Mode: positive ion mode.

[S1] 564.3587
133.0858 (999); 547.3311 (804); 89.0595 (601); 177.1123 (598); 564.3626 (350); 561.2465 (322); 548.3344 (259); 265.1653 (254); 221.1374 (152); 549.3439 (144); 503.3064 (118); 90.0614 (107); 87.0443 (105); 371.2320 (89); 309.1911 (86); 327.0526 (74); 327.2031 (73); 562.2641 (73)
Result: The ion is C24H54NO13+. Likely class: Organooxygen compounds. Confidence 1.00. Retention time: 2.0 min.
Annotated peaks: 87.0443 C4H7O2+; 89.0595 C4H9O2+; 133.0858 C6H13O3+; 177.1123 C8H17O4+; 221.1374 C10H21O5+; 265.1653 C15H23NO3+•; 309.1911 C14H29O7+; 503.3064 C22H47O12+ (loss of C2H7NO); 547.3311 C24H51O13+ (loss of NH3); 564.3626 C24H54NO13+ precursor

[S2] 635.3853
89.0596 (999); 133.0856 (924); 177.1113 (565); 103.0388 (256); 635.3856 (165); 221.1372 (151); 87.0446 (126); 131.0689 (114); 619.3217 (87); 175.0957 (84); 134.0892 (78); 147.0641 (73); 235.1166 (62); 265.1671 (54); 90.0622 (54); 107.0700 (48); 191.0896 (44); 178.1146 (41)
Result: The ion is C28H59O15+. Likely class: Organooxygen compounds. Confidence 1.00. Retention time: 2.4 min.
Annotated peaks: 87.0446 C4H7O2+; 89.0596 C4H9O2+; 103.0388 C4H7O3+; 107.0700 C4H11O3+; 131.0689 C6H11O3+; 133.0856 C6H13O3+; 147.0641 C6H11O4+; 175.0957 C8H15O4+; 177.1113 C8H17O4+; 221.1372 C10H21O5+; 235.1166 C10H19O6+; 635.3856 C28H59O15+ precursor

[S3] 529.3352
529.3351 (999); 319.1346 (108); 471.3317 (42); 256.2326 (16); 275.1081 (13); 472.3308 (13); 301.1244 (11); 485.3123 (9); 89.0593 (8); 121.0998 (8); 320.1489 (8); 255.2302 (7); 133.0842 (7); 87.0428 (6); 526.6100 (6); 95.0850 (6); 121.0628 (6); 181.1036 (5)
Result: Ion C26H50NaO9+, likely [M+Na]+ of C26H50O9; structure open. Confidence 0.94. Retention time: 5.2 min.
Candidates for C26H50O9 [M+Na]+, with the chance of each: CCCCCCCCCCCCCC(=O)OCCOCCOCCOCCOCCOCC(=O)O (in silico) (21%); not listed (79%)
Annotated peaks: 87.0428 C4H7O2+; 89.0593 C4H9O2+; 95.0850 C7H11+; 121.0628 C6H10NaO+; 121.0998 C9H13+; 255.2302 C16H31O2+; 275.1081 C10H20NaO7+; 301.1244 C12H22NaO7+; 319.1346 C12H24NaO8+; 471.3317 C26H47O7+ (loss of H3NaO2); 529.3351 C26H50NaO9+ precursor

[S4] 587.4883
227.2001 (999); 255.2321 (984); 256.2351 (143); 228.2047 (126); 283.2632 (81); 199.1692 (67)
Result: Ion formula probably C34H67O7+. Confidence 0.90. Retention time: 8.6 min.
Annotated peaks: 199.1692 C12H23O2+; 227.2001 C14H27O2+; 255.2321 C16H31O2+; 283.2632 C18H35O2+

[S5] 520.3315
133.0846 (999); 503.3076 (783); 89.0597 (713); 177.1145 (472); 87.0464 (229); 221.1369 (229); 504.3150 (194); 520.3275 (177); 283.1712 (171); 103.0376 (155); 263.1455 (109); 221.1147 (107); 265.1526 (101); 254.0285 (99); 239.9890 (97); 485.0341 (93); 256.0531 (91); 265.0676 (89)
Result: The ion is C22H50NO12+. Likely class: Organooxygen compounds. Confidence 1.00. Retention time: 1.0 min.
Annotated peaks: 89.0597 C4H9O2+; 133.0846 C6H13O3+; 177.1145 C11H15NO+•; 221.1369 C10H21O5+; 520.3275 C22H50NO12+ precursor

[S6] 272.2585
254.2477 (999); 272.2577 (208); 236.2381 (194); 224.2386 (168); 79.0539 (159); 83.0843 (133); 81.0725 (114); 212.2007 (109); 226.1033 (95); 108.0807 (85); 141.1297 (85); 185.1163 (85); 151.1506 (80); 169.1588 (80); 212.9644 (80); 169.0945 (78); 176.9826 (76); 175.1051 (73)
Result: The ion is C16H34NO2+. Confidence 0.99. Retention time: 4.3 min.
Annotated peaks: 79.0539 C6H7+ (loss of C10H27NO2); 108.0807 C7H10N+ (loss of C9H24O2); 169.1588 C11H21O+ (loss of C5H13NO); 212.2007 C13H26NO+ (loss of C3H8O); 254.2477 C16H32NO+ (loss of H2O); 272.2577 C16H34NO2+ precursor

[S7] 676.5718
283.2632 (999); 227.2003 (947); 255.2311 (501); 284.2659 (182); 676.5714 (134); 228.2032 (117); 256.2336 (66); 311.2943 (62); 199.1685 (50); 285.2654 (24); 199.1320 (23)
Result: Ion C38H78NO8+, likely [M+NH4]+ of C38H74O8; structure open. Confidence 0.95. Retention time: 8.9 min.
Candidates for C38H74O8 [M+NH4]+, with the chance of each: CCCCCCCCCCCCCCCC(=O)OCCOCCOCCOCCOCCOC(=O)CCCCCCCCCCC (59%); not listed (41%)
Annotated peaks: 199.1685 C12H23O2+; 227.2003 C14H27O2+; 255.2311 C16H31O2+; 283.2632 C18H35O2+; 311.2943 C20H39O2+; 676.5714 C38H78NO8+ precursor

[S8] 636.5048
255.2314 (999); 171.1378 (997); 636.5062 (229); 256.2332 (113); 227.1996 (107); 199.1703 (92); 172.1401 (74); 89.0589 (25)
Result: Ion C34H70NO9+, likely [M+NH4]+ of C34H66O9; structure open. Confidence 0.97. Retention time: 7.3 min.
Candidates for C34H66O9 [M+NH4]+, with the chance of each: CCCCCCCCCCCCCC(=O)OCCOCCOCCOCCOCCOCCOC(=O)CCCCCCC (in silico) (20%); CCCCCCCCCCCC(=O)OCCOCCOCCOCCOCCOCCOC(=O)CCCCCCCCC (3%); not listed (77%)
Annotated peaks: 171.1378 C10H19O2+; 227.1996 C14H27O2+; 255.2314 C16H31O2+; 636.5062 C34H70NO9+ precursor

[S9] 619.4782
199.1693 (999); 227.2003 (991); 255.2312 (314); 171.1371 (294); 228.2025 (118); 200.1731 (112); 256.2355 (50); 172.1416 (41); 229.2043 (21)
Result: The ion is C34H67O9+. Another ion of the same compound would help confirm this. Confidence 0.93. Retention time: 7.3 min.
Annotated peaks: 171.1371 C10H19O2+; 199.1693 C12H23O2+; 227.2003 C14H27O2+; 255.2312 C16H31O2+

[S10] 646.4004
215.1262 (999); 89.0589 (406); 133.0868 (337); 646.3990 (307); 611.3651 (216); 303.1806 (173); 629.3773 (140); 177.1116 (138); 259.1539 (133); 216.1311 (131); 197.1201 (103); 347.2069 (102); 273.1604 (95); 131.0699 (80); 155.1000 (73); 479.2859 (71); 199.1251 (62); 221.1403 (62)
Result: Ion C29H60NO14+, likely [M+NH4]+ of C29H56O14; structure open. Confidence 0.93. Retention time: 2.8 min.
Candidates for C29H56O14 [M+NH4]+, with the chance of each: O=C(O)CCCCCCCC(=O)OCCOCCOCCOCCOCCOCCOCCOCCOCCOCCO (in silico) (18%); not listed (82%)
Annotated peaks: 89.0589 C4H9O2+; 131.0699 C6H11O3+; 177.1116 C8H17O4+; 197.1201 C14H15N+•; 215.1262 C11H19O4+; 259.1539 C13H23O5+; 303.1806 C15H27O6+; 347.2069 C17H31O7+; 646.3990 C29H60NO14+ precursor

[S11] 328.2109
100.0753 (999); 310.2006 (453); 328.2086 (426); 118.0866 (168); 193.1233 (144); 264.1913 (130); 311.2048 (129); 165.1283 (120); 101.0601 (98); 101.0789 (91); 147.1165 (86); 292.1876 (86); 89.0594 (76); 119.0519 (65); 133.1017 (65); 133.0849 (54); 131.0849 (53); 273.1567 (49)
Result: The ion is C17H30NO5+. Confidence 0.98. Retention time: 3.1 min.
Annotated peaks: 100.0753 C5H10NO+; 101.0601 C5H9O2+; 118.0866 C5H12NO2+; 131.0849 C10H11+ (loss of C7H19NO5); 133.1017 C10H13+ (loss of C7H17NO5); 147.1165 C11H15+ (loss of C6H15NO5); 310.2006 C17H28NO4+ (loss of H2O); 328.2086 C17H30NO5+ precursor

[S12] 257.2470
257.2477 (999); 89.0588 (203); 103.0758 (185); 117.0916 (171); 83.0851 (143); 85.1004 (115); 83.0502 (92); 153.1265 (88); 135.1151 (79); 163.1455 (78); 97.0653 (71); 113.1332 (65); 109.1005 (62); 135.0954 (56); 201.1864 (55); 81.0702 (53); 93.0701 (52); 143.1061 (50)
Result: The ion is C16H33O2+. Likely class: Fatty Acyls. Confidence 1.00. Retention time: 6.6 min.
Candidates for C16H32O2 [M+H]+, with the chance of each: Methyl pentadecanoate, CCCCCCCCCCCCCCC(=O)OC (47%); Tetradecyl acetate, CCCCCCCCCCCCCCOC(C)=O (4%); not listed (49%)
Annotated peaks: 81.0702 C6H9+ (loss of C10H24O2); 83.0851 C6H11+ (loss of C10H22O2); 85.1004 C6H13+ (loss of C10H20O2); 93.0701 C7H9+ (loss of C9H24O2); 97.0653 C6H9O+ (loss of C10H24O); 103.0758 C5H11O2+ (loss of C11H22); 109.1005 C8H13+ (loss of C8H20O2); 117.0916 C6H13O2+ (loss of C10H20); 143.1061 C8H15O2+ (loss of C8H18); 257.2477 C16H33O2+ precursor

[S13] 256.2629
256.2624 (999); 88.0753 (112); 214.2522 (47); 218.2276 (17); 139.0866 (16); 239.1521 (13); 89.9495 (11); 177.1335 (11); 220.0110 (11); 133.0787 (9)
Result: Ion C16H34NO+, likely [M+H]+ of C16H33NO; structure open. Confidence 0.96. Retention time: 5.7 min.
Candidates for C16H33NO [M+H]+, with the chance of each: Palmitamide, CCCCCCCCCCCCCCCC(N)=O (11%); not listed (89%)
Annotated peaks: 88.0753 C4H10NO+ (loss of C12H24); 214.2522 C14H32N+ (loss of C2H2O); 256.2624 C16H34NO+ precursor

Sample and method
Species: Homo sapiens
MS platform: maXis
Method: RP C18 LC-MS/MS positive, maXis qTOF
Extract: 90% ethanol
Material: feces (swab extract)
Title: AMG 500 antibiotics 09222016
MassIVE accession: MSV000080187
